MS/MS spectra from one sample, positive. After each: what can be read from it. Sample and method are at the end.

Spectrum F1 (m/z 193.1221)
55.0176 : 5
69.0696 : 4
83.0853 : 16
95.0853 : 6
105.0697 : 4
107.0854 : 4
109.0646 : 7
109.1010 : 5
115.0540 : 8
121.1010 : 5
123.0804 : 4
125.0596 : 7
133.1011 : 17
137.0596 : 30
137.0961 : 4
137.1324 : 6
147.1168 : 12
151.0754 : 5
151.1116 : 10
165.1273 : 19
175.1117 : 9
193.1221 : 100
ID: Ion formula C12H17O2+; adduct and structure open. (p = 1.00). tR 17.1 min.
Peak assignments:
  m/z 55.0176 C3H3O+
  m/z 69.0696 C5H9+
  m/z 83.0853 C6H11+
  m/z 95.0853 C7H11+ loss of C5H6O2
  m/z 105.0697 C8H9+ loss of C4H8O2
  m/z 107.0854 C8H11+ loss of C4H6O2
  m/z 109.0646 C7H9O+ loss of C5H8O
  m/z 109.1010 C8H13+ loss of C4H4O2
  m/z 115.0540 C9H7+ loss of C3H10O2
  m/z 121.1010 C9H13+ loss of C3H4O2
  m/z 123.0804 C8H11O+ loss of C4H6O
  m/z 125.0596 C7H9O2+ loss of C5H8
  m/z 133.1011 C10H13+ loss of C2H4O2
  m/z 137.0596 C8H9O2+ loss of C4H8
  m/z 137.0961 C9H13O+ loss of C3H4O
  m/z 137.1324 C10H17+ loss of C2O2
  m/z 147.1168 C11H15+ loss of CH2O2
  m/z 151.0754 C9H11O2+ loss of C3H6
  m/z 151.1116 C10H15O+ loss of C2H2O
  m/z 165.1273 C11H17O+ loss of CO
  m/z 175.1117 C12H15O+ loss of H2O
  m/z 193.1221 C12H17O2+ precursor

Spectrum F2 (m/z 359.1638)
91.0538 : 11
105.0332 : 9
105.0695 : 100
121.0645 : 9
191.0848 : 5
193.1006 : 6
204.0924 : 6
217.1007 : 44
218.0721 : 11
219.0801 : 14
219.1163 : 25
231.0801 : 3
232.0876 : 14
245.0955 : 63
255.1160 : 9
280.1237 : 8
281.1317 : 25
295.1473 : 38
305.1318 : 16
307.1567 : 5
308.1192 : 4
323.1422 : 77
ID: Ion formula C24H23O3+; adduct and structure open. (p = 0.98). tR 17.9 min.
Peak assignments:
  m/z 91.0538 C7H7+
  m/z 105.0332 C7H5O+
  m/z 105.0695 C8H9+
  m/z 121.0645 C8H9O+
  m/z 191.0848 C15H11+
  m/z 193.1006 C15H13+
  m/z 217.1007 C17H13+
  m/z 218.0721 C16H10O+•
  m/z 219.0801 C16H11O+
  m/z 219.1163 C17H15+
  m/z 232.0876 C17H12O+•
  m/z 245.0955 C18H13O+
  m/z 255.1160 C20H15+
  m/z 281.1317 C22H17+ loss of C2H6O3
  m/z 295.1473 C23H19+ loss of CH2O2 + H2O
  m/z 305.1318 C24H17+ loss of 3 H2O
  m/z 323.1422 C24H19O+ loss of 2 H2O

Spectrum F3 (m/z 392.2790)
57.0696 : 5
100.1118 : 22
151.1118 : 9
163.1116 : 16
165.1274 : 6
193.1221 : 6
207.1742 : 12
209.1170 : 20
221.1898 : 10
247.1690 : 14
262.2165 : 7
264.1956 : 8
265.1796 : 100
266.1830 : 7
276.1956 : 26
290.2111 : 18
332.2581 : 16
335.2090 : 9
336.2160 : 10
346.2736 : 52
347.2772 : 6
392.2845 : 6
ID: C23H38NO4+; most likely C23H37NO4 as [M+H]+. No structure assigned. (p = 0.95). tR 17.0 min.
Peak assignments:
  m/z 57.0696 C4H9+
  m/z 100.1118 C6H14N+
  m/z 151.1118 C10H15O+
  m/z 163.1116 C11H15O+
  m/z 165.1274 C11H17O+
  m/z 193.1221 C12H17O2+
  m/z 207.1742 C14H23O+
  m/z 209.1170 C12H17O3+
  m/z 221.1898 C15H25O+
  m/z 247.1690 C16H23O2+
  m/z 262.2165 C17H28NO+
  m/z 264.1956 C16H26NO2+
  m/z 265.1796 C16H25O3+
  m/z 276.1956 C17H26NO2+
  m/z 290.2111 C18H28NO2+
  m/z 332.2581 C21H34NO2+ loss of C2H4O2
  m/z 336.2160 C19H30NO4+ loss of C4H8
  m/z 346.2736 C22H36NO2+ loss of CH2O2

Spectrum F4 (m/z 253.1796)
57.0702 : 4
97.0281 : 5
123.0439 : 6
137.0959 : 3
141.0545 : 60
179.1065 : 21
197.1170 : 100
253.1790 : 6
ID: C15H25O3+; most likely C15H24O3 as [M+H]+. No structure assigned. (p = 0.95). tR 16.9 min.
Peak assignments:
  m/z 97.0281 C5H5O2+
  m/z 123.0439 C7H7O2+
  m/z 141.0545 C7H9O3+
  m/z 179.1065 C11H15O2+ loss of C4H10O
  m/z 197.1170 C11H17O3+ loss of C4H8
  m/z 253.1790 C15H25O3+ precursor
Candidates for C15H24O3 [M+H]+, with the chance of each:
  5,7-ditert-butyl-8-oxabicyclo[3.2.1]octane-3,6-dione, CC(C)(C)C1C(=O)C2(C(C)(C)C)CC(=O)CC1O2 (0.09)
  CC(C)(C)CC(=O)C=CC=CC(=O)OC(C)(C)C (in silico) (0.04)
  something else (0.87)

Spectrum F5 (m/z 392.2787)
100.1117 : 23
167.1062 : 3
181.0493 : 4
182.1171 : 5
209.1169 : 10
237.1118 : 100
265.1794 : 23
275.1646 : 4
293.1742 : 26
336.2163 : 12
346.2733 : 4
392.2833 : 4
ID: C23H38NO4+; most likely C23H37NO4 as [M+H]+. No structure assigned. (p = 0.90). tR 18.0 min.
Peak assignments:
  m/z 100.1117 C6H14N+
  m/z 182.1171 C10H16NO2+
  m/z 209.1169 C12H17O3+
  m/z 237.1118 C13H17O4+
  m/z 265.1794 C16H25O3+
  m/z 293.1742 C17H25O4+ loss of C6H13N
  m/z 336.2163 C19H30NO4+ loss of C4H8
  m/z 346.2733 C22H36NO2+ loss of CH2O2
  m/z 392.2833 C23H38NO4+ precursor

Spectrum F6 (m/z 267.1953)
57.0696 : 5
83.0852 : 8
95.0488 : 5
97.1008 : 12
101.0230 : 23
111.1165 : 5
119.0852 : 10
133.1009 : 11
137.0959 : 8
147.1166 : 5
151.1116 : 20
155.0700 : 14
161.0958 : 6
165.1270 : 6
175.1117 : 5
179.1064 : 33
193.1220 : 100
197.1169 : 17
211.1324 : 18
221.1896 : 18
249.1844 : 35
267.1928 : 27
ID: Ion formula C16H27O3+; adduct and structure open. (p = 1.00). tR 16.3 min.
Peak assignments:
  m/z 57.0696 C4H9+
  m/z 83.0852 C6H11+
  m/z 95.0488 C6H7O+
  m/z 97.1008 C7H13+
  m/z 101.0230 C4H5O3+
  m/z 111.1165 C8H15+
  m/z 119.0852 C9H11+
  m/z 133.1009 C10H13+
  m/z 137.0959 C9H13O+
  m/z 147.1166 C11H15+
  m/z 151.1116 C10H15O+
  m/z 155.0700 C8H11O3+
  m/z 165.1270 C11H17O+
  m/z 179.1064 C11H15O2+ loss of C5H12O
  m/z 193.1220 C12H17O2+ loss of C4H10O
  m/z 197.1169 C11H17O3+ loss of C5H10
  m/z 211.1324 C12H19O3+ loss of C4H8
  m/z 221.1896 C15H25O+ loss of CH2O2
  m/z 249.1844 C16H25O2+ loss of H2O
  m/z 267.1928 C16H27O3+ precursor

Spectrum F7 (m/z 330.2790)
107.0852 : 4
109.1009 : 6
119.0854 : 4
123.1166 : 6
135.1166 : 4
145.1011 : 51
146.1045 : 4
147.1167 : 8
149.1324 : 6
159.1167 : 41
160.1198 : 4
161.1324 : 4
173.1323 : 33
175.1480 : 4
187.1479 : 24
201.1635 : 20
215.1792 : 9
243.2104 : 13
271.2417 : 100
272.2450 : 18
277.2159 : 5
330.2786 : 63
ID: Ion formula C22H36NO+; adduct and structure open. (p = 0.95). tR 17.6 min.
Peak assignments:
  m/z 107.0852 C8H11+
  m/z 109.1009 C8H13+
  m/z 119.0854 C9H11+
  m/z 123.1166 C9H15+
  m/z 145.1011 C11H13+
  m/z 147.1167 C11H15+
  m/z 149.1324 C11H17+
  m/z 159.1167 C12H15+
  m/z 161.1324 C12H17+
  m/z 173.1323 C13H17+
  m/z 175.1480 C13H19+
  m/z 187.1479 C14H19+
  m/z 201.1635 C15H21+
  m/z 215.1792 C16H23+
  m/z 243.2104 C18H27+ loss of C4H9NO
  m/z 271.2417 C20H31+ loss of C2H5NO
  m/z 330.2786 C22H36NO+ precursor

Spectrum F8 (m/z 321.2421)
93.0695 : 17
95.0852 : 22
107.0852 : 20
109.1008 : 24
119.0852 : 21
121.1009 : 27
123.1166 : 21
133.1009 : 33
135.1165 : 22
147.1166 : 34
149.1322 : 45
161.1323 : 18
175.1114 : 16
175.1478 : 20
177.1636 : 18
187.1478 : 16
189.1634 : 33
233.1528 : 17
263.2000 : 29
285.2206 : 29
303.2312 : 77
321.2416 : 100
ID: Ion formula C20H33O3+; adduct and structure open. (p = 1.00). tR 17.9 min.
Peak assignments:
  m/z 93.0695 C7H9+
  m/z 95.0852 C7H11+
  m/z 107.0852 C8H11+
  m/z 109.1008 C8H13+
  m/z 119.0852 C9H11+
  m/z 121.1009 C9H13+
  m/z 123.1166 C9H15+
  m/z 133.1009 C10H13+
  m/z 135.1165 C10H15+
  m/z 147.1166 C11H15+
  m/z 149.1322 C11H17+
  m/z 161.1323 C12H17+
  m/z 175.1114 C12H15O+
  m/z 175.1478 C13H19+
  m/z 177.1636 C13H21+
  m/z 187.1478 C14H19+
  m/z 189.1634 C14H21+
  m/z 233.1528 C15H21O2+ loss of C5H12O
  m/z 263.2000 C17H27O2+ loss of C3H6O
  m/z 285.2206 C20H29O+ loss of 2 H2O
  m/z 303.2312 C20H31O2+ loss of H2O
  m/z 321.2416 C20H33O3+ precursor

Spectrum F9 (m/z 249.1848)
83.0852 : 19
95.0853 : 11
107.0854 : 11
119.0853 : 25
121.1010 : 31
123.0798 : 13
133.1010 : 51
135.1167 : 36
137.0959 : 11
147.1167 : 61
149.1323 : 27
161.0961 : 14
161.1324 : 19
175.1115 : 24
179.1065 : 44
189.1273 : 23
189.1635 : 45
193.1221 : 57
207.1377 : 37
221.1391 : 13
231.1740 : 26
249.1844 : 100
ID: Ion formula C16H25O2+; adduct and structure open. (p = 1.00). tR 17.3 min.
Peak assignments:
  m/z 83.0852 C6H11+
  m/z 95.0853 C7H11+
  m/z 107.0854 C8H11+
  m/z 119.0853 C9H11+
  m/z 121.1010 C9H13+
  m/z 123.0798 C8H11O+
  m/z 133.1010 C10H13+
  m/z 135.1167 C10H15+
  m/z 137.0959 C9H13O+
  m/z 147.1167 C11H15+
  m/z 149.1323 C11H17+
  m/z 161.0961 C11H13O+ loss of C5H12O
  m/z 161.1324 C12H17+ loss of C4H8O2
  m/z 175.1115 C12H15O+ loss of C4H10O
  m/z 179.1065 C11H15O2+ loss of C5H10
  m/z 189.1273 C13H17O+ loss of C3H8O
  m/z 189.1635 C14H21+ loss of C2H4O2
  m/z 193.1221 C12H17O2+ loss of C4H8
  m/z 207.1377 C13H19O2+ loss of C3H6
  m/z 231.1740 C16H23O+ loss of H2O
  m/z 249.1844 C16H25O2+ precursor

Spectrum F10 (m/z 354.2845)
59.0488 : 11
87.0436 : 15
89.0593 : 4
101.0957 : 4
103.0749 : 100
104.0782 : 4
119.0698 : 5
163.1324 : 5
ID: C17H40NO6+; most likely C17H36O6 as [M+NH4]+. No structure assigned. Likely class: Organooxygen compounds. (p = 0.94). tR 16.8 min.
Peak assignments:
  m/z 59.0488 C3H7O+
  m/z 87.0436 C4H7O2+
  m/z 101.0957 C6H13O+
  m/z 103.0749 C5H11O2+
  m/z 119.0698 C5H11O3+
  m/z 163.1324 C8H19O3+
Candidates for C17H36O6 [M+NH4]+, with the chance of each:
  CCCCOCCOCCOCOCCOCCOCCCC (0.42)
  something else (0.58)

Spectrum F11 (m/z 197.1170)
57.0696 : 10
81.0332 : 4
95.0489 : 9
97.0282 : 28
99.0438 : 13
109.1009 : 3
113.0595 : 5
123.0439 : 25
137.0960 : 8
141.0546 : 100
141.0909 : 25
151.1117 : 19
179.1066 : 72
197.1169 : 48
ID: Ion formula C11H17O3+; adduct and structure open. (p = 1.00). tR 16.9 min.
Peak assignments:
  m/z 57.0696 C4H9+
  m/z 81.0332 C5H5O+
  m/z 95.0489 C6H7O+
  m/z 97.0282 C5H5O2+
  m/z 99.0438 C5H7O2+ loss of C6H10O
  m/z 113.0595 C6H9O2+ loss of C5H8O
  m/z 123.0439 C7H7O2+ loss of C4H10O
  m/z 137.0960 C9H13O+ loss of C2H4O2
  m/z 141.0546 C7H9O3+ loss of C4H8
  m/z 141.0909 C8H13O2+ loss of C3H4O
  m/z 151.1117 C10H15O+ loss of CH2O2
  m/z 179.1066 C11H15O2+ loss of H2O
  m/z 197.1169 C11H17O3+ precursor

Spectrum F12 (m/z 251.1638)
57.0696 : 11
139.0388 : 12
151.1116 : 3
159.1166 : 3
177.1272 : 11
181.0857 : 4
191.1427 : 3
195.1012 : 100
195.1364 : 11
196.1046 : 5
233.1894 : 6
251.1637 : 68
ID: C15H23O3+; most likely C15H22O3 as [M+H]+. No structure assigned. (p = 0.97). tR 16.8 min.
Peak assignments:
  m/z 57.0696 C4H9+
  m/z 139.0388 C7H7O3+
  m/z 177.1272 C12H17O+ loss of C3H6O2
  m/z 195.1012 C11H15O3+ loss of C4H8
  m/z 251.1637 C15H23O3+ precursor
Candidates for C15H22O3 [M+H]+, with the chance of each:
  3,5-Di-Tert-Butyl-4-Hydroxybenzoic Acid, CC(C)(C)c1cc(C(=O)O)cc(C(C)(C)C)c1O (0.19)
  something else (0.81)

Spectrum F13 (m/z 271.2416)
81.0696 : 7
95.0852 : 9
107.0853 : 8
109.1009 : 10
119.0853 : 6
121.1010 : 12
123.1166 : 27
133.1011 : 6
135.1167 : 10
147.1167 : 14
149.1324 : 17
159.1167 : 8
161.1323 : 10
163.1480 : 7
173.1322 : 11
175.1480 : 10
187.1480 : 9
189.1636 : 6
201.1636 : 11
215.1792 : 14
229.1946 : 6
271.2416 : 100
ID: Ion formula C20H31+; adduct and structure open. (p = 1.00). tR 16.5 min.
Peak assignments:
  m/z 81.0696 C6H9+
  m/z 95.0852 C7H11+
  m/z 107.0853 C8H11+
  m/z 109.1009 C8H13+
  m/z 119.0853 C9H11+
  m/z 121.1010 C9H13+
  m/z 123.1166 C9H15+
  m/z 133.1011 C10H13+
  m/z 135.1167 C10H15+
  m/z 147.1167 C11H15+
  m/z 149.1324 C11H17+
  m/z 159.1167 C12H15+
  m/z 161.1323 C12H17+
  m/z 163.1480 C12H19+
  m/z 173.1322 C13H17+ loss of C7H14
  m/z 175.1480 C13H19+ loss of C7H12
  m/z 187.1480 C14H19+ loss of C6H12
  m/z 189.1636 C14H21+ loss of C6H10
  m/z 201.1636 C15H21+ loss of C5H10
  m/z 215.1792 C16H23+ loss of C4H8
  m/z 229.1946 C17H25+ loss of C3H6
  m/z 271.2416 C20H31+ precursor

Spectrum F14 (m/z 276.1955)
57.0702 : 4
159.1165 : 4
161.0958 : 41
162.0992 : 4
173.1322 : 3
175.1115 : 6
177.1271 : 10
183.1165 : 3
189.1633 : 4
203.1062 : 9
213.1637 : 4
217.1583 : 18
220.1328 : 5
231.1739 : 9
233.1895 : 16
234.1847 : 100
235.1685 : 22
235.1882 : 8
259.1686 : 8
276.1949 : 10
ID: Ion formula C17H26NO2+; adduct and structure open. (p = 0.93). tR 16.9 min.
Peak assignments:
  m/z 161.0958 C11H13O+
  m/z 175.1115 C12H15O+
  m/z 177.1271 C12H17O+ loss of C5H9NO
  m/z 189.1633 C14H21+ loss of C3H5NO2
  m/z 203.1062 C13H15O2+ loss of C4H11N
  m/z 213.1637 C16H21+ loss of CH5NO2
  m/z 217.1583 C15H21O+ loss of C2H5NO
  m/z 220.1328 C13H18NO2+ loss of C4H8
  m/z 231.1739 C16H23O+ loss of CH3NO
  m/z 233.1895 C16H25O+ loss of HNCO
  m/z 234.1847 C15H24NO+ loss of C2H2O
  m/z 235.1685 C15H23O2+ loss of C2H3N
  m/z 259.1686 C17H23O2+ loss of NH3
  m/z 276.1949 C17H26NO2+ precursor

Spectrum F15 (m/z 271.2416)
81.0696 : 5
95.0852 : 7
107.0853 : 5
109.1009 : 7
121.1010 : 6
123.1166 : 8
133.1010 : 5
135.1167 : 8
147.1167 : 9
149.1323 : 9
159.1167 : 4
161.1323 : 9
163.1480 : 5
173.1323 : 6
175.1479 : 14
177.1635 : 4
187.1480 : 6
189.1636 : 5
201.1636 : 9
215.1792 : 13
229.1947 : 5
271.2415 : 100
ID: Ion formula C20H31+; adduct and structure open. (p = 1.00). tR 17.4 min.
Peak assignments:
  m/z 81.0696 C6H9+
  m/z 95.0852 C7H11+
  m/z 107.0853 C8H11+
  m/z 109.1009 C8H13+
  m/z 121.1010 C9H13+
  m/z 123.1166 C9H15+
  m/z 133.1010 C10H13+
  m/z 135.1167 C10H15+
  m/z 147.1167 C11H15+
  m/z 149.1323 C11H17+
  m/z 159.1167 C12H15+
  m/z 161.1323 C12H17+
  m/z 163.1480 C12H19+
  m/z 173.1323 C13H17+ loss of C7H14
  m/z 175.1479 C13H19+ loss of C7H12
  m/z 177.1635 C13H21+ loss of C7H10
  m/z 187.1480 C14H19+ loss of C6H12
  m/z 189.1636 C14H21+ loss of C6H10
  m/z 201.1636 C15H21+ loss of C5H10
  m/z 215.1792 C16H23+ loss of C4H8
  m/z 229.1947 C17H25+ loss of C3H6
  m/z 271.2415 C20H31+ precursor

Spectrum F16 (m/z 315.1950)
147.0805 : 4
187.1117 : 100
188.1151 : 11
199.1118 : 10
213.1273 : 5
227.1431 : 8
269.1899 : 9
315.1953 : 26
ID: C20H26O3, seen as [M+H]+. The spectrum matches 1,4a-dimethyl-9-oxo-7-propan-2-yl-3,4,10,10a-tetrahydro-2H-phenanthrene-1-carboxylic acid, CC(C)c1ccc2c(c1)C(=O)CC1C(C)(C(=O)O)CCCC21C (MSI level 2). (Prenol lipids). tR 18.0 min.
Peak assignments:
  m/z 147.0805 C10H11O+
  m/z 187.1117 C13H15O+
  m/z 199.1118 C14H15O+
  m/z 213.1273 C15H17O+
  m/z 227.1431 C16H19O+ loss of C4H8O2
  m/z 269.1899 C19H25O+ loss of CH2O2
  m/z 315.1953 C20H27O3+ precursor

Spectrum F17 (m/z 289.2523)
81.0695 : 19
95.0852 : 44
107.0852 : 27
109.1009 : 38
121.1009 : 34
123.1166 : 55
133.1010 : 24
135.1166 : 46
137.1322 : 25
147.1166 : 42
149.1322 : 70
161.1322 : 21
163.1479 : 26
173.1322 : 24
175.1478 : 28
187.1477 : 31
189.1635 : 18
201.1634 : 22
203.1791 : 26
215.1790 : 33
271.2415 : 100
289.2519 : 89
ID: C20H33O+; most likely C20H32O as [M+H]+. No structure assigned. Likely class: Prenol lipids. (p = 0.70). tR 17.9 min.
Peak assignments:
  m/z 81.0695 C6H9+
  m/z 95.0852 C7H11+
  m/z 107.0852 C8H11+
  m/z 109.1009 C8H13+
  m/z 121.1009 C9H13+
  m/z 123.1166 C9H15+
  m/z 133.1010 C10H13+
  m/z 135.1166 C10H15+
  m/z 137.1322 C10H17+
  m/z 147.1166 C11H15+
  m/z 149.1322 C11H17+
  m/z 161.1322 C12H17+
  m/z 163.1479 C12H19+
  m/z 173.1322 C13H17+
  m/z 175.1478 C13H19+
  m/z 187.1477 C14H19+
  m/z 189.1635 C14H21+
  m/z 201.1634 C15H21+ loss of C5H12O
  m/z 203.1791 C15H23+ loss of C5H10O
  m/z 215.1790 C16H23+ loss of C4H10O
  m/z 271.2415 C20H31+ loss of H2O
  m/z 289.2519 C20H33O+ precursor

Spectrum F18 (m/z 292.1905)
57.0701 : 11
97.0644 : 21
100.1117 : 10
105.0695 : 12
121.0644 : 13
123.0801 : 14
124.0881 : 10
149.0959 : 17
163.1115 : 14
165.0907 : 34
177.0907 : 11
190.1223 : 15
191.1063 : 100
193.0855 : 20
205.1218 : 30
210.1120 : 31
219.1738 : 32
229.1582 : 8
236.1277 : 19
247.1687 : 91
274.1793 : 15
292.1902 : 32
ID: Ion formula C17H26NO3+; adduct and structure open. (p = 1.00). tR 16.5 min.
Peak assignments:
  m/z 57.0701 C4H9+
  m/z 97.0644 C6H9O+
  m/z 100.1117 C6H14N+
  m/z 105.0695 C8H9+
  m/z 121.0644 C8H9O+
  m/z 123.0801 C8H11O+
  m/z 149.0959 C10H13O+
  m/z 163.1115 C11H15O+
  m/z 165.0907 C10H13O2+
  m/z 177.0907 C11H13O2+
  m/z 190.1223 C12H16NO+
  m/z 191.1063 C12H15O2+
  m/z 193.0855 C11H13O3+ loss of C6H13N
  m/z 205.1218 C13H17O2+ loss of C4H9NO
  m/z 210.1120 C11H16NO3+ loss of C6H10
  m/z 219.1738 C15H23O+ loss of C2H3NO2
  m/z 229.1582 C16H21O+ loss of CH5NO2
  m/z 236.1277 C13H18NO3+ loss of C4H8
  m/z 247.1687 C16H23O2+ loss of CH3NO
  m/z 274.1793 C17H24NO2+ loss of H2O
  m/z 292.1902 C17H26NO3+ precursor

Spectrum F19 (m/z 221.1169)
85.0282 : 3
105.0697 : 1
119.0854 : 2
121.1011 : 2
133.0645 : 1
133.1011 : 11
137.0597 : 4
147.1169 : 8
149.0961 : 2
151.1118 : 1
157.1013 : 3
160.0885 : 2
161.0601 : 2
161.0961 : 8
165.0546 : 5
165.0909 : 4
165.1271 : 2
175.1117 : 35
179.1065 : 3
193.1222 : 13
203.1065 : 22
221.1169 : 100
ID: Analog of Terrecyclic Acid (C=C1C(=O)CC2C3CCC(C(=O)O)C12CC3(C)C); mass difference -28.0313, -C2H4. Likely C13H16O3, observed as [M+H]+. The scaffold is a hypothesis. tR 16.3 min.
Peak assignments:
  m/z 105.0697 C8H9+
  m/z 119.0854 C9H11+
  m/z 121.1011 C9H13+
  m/z 133.0645 C9H9O+ loss of C4H8O2
  m/z 133.1011 C10H13+ loss of C3H4O3
  m/z 137.0597 C8H9O2+ loss of C5H8O
  m/z 147.1169 C11H15+ loss of C2H2O3
  m/z 149.0961 C10H13O+ loss of C3H4O2
  m/z 157.1013 C12H13+ loss of CH2O2 + H2O
  m/z 161.0961 C11H13O+ loss of C2H4O2
  m/z 165.0546 C9H9O3+ loss of C4H8
  m/z 165.0909 C10H13O2+ loss of C3H4O
  m/z 175.1117 C12H15O+ loss of CH2O2
  m/z 179.1065 C11H15O2+ loss of C2H2O
  m/z 193.1222 C12H17O2+ loss of CO
  m/z 203.1065 C13H15O2+ loss of H2O
  m/z 221.1169 C13H17O3+ precursor

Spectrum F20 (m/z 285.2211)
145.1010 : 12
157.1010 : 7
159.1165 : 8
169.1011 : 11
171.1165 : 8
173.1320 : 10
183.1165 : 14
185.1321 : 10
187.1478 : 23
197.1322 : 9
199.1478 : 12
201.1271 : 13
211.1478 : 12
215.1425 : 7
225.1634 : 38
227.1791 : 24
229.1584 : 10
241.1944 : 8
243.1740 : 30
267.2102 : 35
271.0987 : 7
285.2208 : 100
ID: Ion formula C20H29O+; adduct and structure open. (p = 1.00). tR 17.9 min.
Peak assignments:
  m/z 145.1010 C11H13+
  m/z 157.1010 C12H13+
  m/z 159.1165 C12H15+
  m/z 169.1011 C13H13+
  m/z 171.1165 C13H15+
  m/z 173.1320 C13H17+
  m/z 183.1165 C14H15+
  m/z 185.1321 C14H17+
  m/z 187.1478 C14H19+ loss of C6H10O
  m/z 197.1322 C15H17+ loss of C5H12O
  m/z 199.1478 C15H19+ loss of C5H10O
  m/z 201.1271 C14H17O+ loss of C6H12
  m/z 211.1478 C16H19+ loss of C4H10O
  m/z 215.1425 C15H19O+ loss of C5H10
  m/z 225.1634 C17H21+ loss of C3H8O
  m/z 227.1791 C17H23+ loss of C3H6O
  m/z 229.1584 C16H21O+ loss of C4H8
  m/z 241.1944 C18H25+ loss of C2H4O
  m/z 243.1740 C17H23O+ loss of C3H6
  m/z 267.2102 C20H27+ loss of H2O
  m/z 285.2208 C20H29O+ precursor

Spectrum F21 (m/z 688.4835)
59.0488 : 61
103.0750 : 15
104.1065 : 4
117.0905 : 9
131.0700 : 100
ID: C33H70NO13+; most likely C33H66O13 as [M+NH4]+. No structure assigned. Likely class: Organooxygen compounds. (p = 0.95). tR 16.6 min.
Peak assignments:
  m/z 59.0488 C3H7O+
  m/z 103.0750 C5H11O2+
  m/z 117.0905 C6H13O2+
  m/z 131.0700 C6H11O3+
Candidates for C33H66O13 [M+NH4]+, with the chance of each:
  CC(O)COC(C)COC(C)COC(C)COC(C)COC(C)COC(C)COC(C)COC(C)COC(C)COC(C)C(=O)O (in silico) (0.10)
  CC(O)COC(C)COC(C)COC(C)COC(C)COC(C)COC(C)COC(C)COC(C)COC(C)COCCC(=O)O (0.08)
  something else (0.82)

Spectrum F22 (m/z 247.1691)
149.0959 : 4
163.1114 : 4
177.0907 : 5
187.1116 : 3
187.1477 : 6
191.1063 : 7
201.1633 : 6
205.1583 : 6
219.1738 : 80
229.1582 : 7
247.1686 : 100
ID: Ion formula C16H23O2+; adduct and structure open. (p = 0.99). tR 17.9 min.
Peak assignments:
  m/z 149.0959 C10H13O+ loss of C6H10O
  m/z 163.1114 C11H15O+ loss of C5H8O
  m/z 177.0907 C11H13O2+ loss of C5H10
  m/z 187.1477 C14H19+ loss of C2H4O2
  m/z 191.1063 C12H15O2+ loss of C4H8
  m/z 201.1633 C15H21+ loss of CH2O2
  m/z 205.1583 C14H21O+ loss of C2H2O
  m/z 219.1738 C15H23O+ loss of CO
  m/z 229.1582 C16H21O+ loss of H2O
  m/z 247.1686 C16H23O2+ precursor

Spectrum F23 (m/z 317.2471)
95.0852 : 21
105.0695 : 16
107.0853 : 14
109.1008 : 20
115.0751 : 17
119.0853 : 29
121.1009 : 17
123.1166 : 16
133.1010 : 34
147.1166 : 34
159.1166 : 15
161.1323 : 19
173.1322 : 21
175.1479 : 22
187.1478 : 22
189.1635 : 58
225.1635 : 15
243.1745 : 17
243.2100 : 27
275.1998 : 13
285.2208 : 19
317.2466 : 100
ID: Ion formula C21H33O2+; adduct and structure open. (p = 1.00). tR 17.6 min.
Peak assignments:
  m/z 95.0852 C7H11+
  m/z 105.0695 C8H9+
  m/z 107.0853 C8H11+
  m/z 109.1008 C8H13+
  m/z 115.0751 C6H11O2+
  m/z 119.0853 C9H11+
  m/z 121.1009 C9H13+
  m/z 123.1166 C9H15+
  m/z 133.1010 C10H13+
  m/z 147.1166 C11H15+
  m/z 159.1166 C12H15+
  m/z 161.1323 C12H17+
  m/z 173.1322 C13H17+
  m/z 175.1479 C13H19+
  m/z 187.1478 C14H19+
  m/z 189.1635 C14H21+
  m/z 243.1745 C17H23O+ loss of C4H10O
  m/z 243.2100 C18H27+ loss of C3H6O2
  m/z 275.1998 C18H27O2+ loss of C3H6
  m/z 285.2208 C20H29O+ loss of CH4O
  m/z 317.2466 C21H33O2+ precursor

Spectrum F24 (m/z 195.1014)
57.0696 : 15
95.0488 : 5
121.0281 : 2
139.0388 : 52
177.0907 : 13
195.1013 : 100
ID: Ion formula C11H15O3+; adduct and structure open. Likely class: Benzene and substituted derivatives. (p = 1.00). tR 16.7 min.
Peak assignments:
  m/z 57.0696 C4H9+
  m/z 95.0488 C6H7O+
  m/z 121.0281 C7H5O2+ loss of C4H10O
  m/z 139.0388 C7H7O3+ loss of C4H8
  m/z 177.0907 C11H13O2+ loss of H2O
  m/z 195.1013 C11H15O3+ precursor

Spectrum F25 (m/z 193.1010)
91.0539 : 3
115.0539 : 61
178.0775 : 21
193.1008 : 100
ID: Ion formula C15H13+; adduct and structure open. (p = 1.00). tR 17.7 min.
Peak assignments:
  m/z 91.0539 C7H7+
  m/z 115.0539 C9H7+ loss of C6H6
  m/z 178.0775 C14H10+•
  m/z 193.1008 C15H13+ precursor

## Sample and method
Source: Ostreopsis
Acquired on: LTQ Orbitrap Elite
Study design: Non-targeted LC-MS/MS of the exometabolome of an Ostreopsis dinoflagellate culture. Supernatant was extracted on PPL cartridges at pH 2 and pH 8 and compared with blanks and a palytoxin standard.
Material: culture supernatant
Extract: PPL solid phase extraction at pH 8
Project: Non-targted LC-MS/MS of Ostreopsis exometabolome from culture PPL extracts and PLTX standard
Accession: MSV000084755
